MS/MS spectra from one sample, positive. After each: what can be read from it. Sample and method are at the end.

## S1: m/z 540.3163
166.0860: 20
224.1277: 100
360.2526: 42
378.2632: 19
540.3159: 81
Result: Formula only (level 4): ion C28H46NO9+; adduct uncertain. Observed at 1.9 min.
Annotated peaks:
  540.3159: C28H46NO9+ precursor
  378.2632: C22H36NO4+ (loss of C6H10O5)
  360.2526: C22H34NO3+ (loss of C6H12O6)
  224.1277: C12H18NO3+
  166.0860: C9H12NO2+

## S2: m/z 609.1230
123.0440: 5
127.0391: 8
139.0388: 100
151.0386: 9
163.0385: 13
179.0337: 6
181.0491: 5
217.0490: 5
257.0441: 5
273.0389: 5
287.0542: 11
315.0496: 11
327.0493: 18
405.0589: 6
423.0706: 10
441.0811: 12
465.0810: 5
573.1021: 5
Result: Ion C30H25O14+, likely [M+H]+ of C30H24O14; structure open. Observed at 1.9 min.
Structure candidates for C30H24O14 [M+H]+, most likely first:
  0.07 Oc1cc(O)c2c(c1)OC1(c3cc(O)c(O)c(O)c3)Oc3cc4c(c(O)c3C2C1O)CC(O)C(c1cc(O)c(O)c(O)c1)O4
  0.07 O=C1C(O)=C2c3c(C4Oc5cc(O)cc(O)c5CC4O)cc(O)c(O)c3OC23CC1(O)OC1Cc2c(O)cc(O)cc2OC13
  0.03 Oc1cc(O)c2c(c1)OC1(c3cc(O)c(O)c(O)c3)Oc3cc(O)c4c(c3C2C1O)OC(c1cc(O)c(O)c(O)c1)C(O)C4
  0.83 other
Annotated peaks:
  573.1021: C30H21O12+ (loss of 2 H2O)
  465.0810: C24H17O10+ (loss of C6H8O4)
  441.0811: C22H17O10+ (loss of C8H8O4)
  423.0706: C22H15O9+ (loss of C8H10O5)
  405.0589: C22H13O8+
  327.0493: C17H11O7+
  315.0496: C16H11O7+
  287.0542: C15H11O6+
  273.0389: C14H9O6+
  257.0441: C14H9O5+
  217.0490: C12H9O4+
  181.0491: C9H9O4+
  179.0337: C9H7O4+
  163.0385: C9H7O3+
  151.0386: C8H7O3+
  139.0388: C7H7O3+
  127.0391: C6H7O3+
  123.0440: C7H7O2+

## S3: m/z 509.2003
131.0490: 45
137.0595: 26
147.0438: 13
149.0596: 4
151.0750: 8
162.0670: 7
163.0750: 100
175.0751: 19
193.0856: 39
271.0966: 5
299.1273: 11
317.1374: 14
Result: The ion is C25H33O11+. Observed at 4.0 min.
Annotated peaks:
  317.1374: C18H21O5+ (loss of C7H12O6)
  299.1273: C18H19O4+
  271.0966: C16H15O4+
  193.0856: C11H13O3+
  175.0751: C11H11O2+
  163.0750: C10H11O2+
  151.0750: C9H11O2+
  149.0596: C9H9O2+
  147.0438: C9H7O2+
  137.0595: C8H9O2+
  131.0490: C9H7O+

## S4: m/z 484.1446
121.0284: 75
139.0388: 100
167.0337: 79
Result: Ion C21H26NO12+, likely [M+NH4]+ of C21H22O12; structure open. Observed at 4.1 min.
Annotated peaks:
  167.0337: C8H7O4+
  139.0388: C7H7O3+
  121.0284: C7H5O2+

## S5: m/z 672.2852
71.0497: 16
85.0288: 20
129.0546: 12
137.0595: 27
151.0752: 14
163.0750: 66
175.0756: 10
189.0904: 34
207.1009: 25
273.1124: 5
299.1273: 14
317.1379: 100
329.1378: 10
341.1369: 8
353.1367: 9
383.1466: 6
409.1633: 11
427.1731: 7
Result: Ion C31H46NO15+, likely [M+NH4]+ of C31H42O15; structure open. Likely class: 2-arylbenzofuran flavonoids. Observed at 4.1 min.
Annotated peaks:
  329.1378: C19H21O5+
  317.1379: C18H21O5+
  299.1273: C18H19O4+
  273.1124: C16H17O4+
  207.1009: C12H15O3+
  189.0904: C12H13O2+
  175.0756: C11H11O2+
  163.0750: C10H11O2+
  151.0752: C9H11O2+
  137.0595: C8H9O2+
  129.0546: C6H9O3+
  85.0288: C4H5O2+
  71.0497: C4H7O+

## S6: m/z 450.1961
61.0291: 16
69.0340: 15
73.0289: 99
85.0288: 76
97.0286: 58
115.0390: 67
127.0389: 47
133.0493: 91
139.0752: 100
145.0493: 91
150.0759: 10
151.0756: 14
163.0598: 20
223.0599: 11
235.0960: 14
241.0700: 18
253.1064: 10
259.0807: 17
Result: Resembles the [M+NH4]+ spectrum of Gaultherin (COC(=O)c1ccccc1OC1OC(COC2OCC(O)C(O)C2O)C(O)C(O)C1O, m/z 464.1763); the precursor differs by +H2 -O. That gives C19H28O11 ([M+NH4]+). Most simply a carbonyl reduced to CH2, position undetermined. The scaffold is a hypothesis. Observed at 4.1 min.
Annotated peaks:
  259.0807: C11H15O7+ (loss of C8H17NO4)
  241.0700: C11H13O6+
  223.0599: C11H11O5+
  163.0598: C6H11O5+
  145.0493: C6H9O4+
  139.0752: C8H11O2+
  133.0493: C5H9O4+
  127.0389: C6H7O3+
  115.0390: C5H7O3+
  97.0286: C5H5O2+
  85.0288: C4H5O2+
  73.0289: C3H5O2+
  69.0340: C4H5O+
  61.0291: C2H5O2+

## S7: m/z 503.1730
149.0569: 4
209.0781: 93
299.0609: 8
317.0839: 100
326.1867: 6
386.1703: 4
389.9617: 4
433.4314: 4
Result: The ion is C20H32NaO13+. Observed at 4.1 min.
Annotated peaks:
  317.0839: C11H18NaO9+ (loss of C9H14O4)
  299.0609: C9H15O11+
  209.0781: C9H14NaO4+
  149.0569: C7H10NaO2+

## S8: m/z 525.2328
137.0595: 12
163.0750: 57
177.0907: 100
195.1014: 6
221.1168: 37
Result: The ion is C26H37O11+. Observed at 4.2 min.
Annotated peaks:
  221.1168: C13H17O3+
  195.1014: C11H15O3+
  177.0907: C11H13O2+
  163.0750: C10H11O2+
  137.0595: C8H9O2+

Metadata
Sample origin: Thuja occidentalis
Acquired on: Orbitrap Fusion
Material: stem
Setting: botanical garden, adult live plants
Data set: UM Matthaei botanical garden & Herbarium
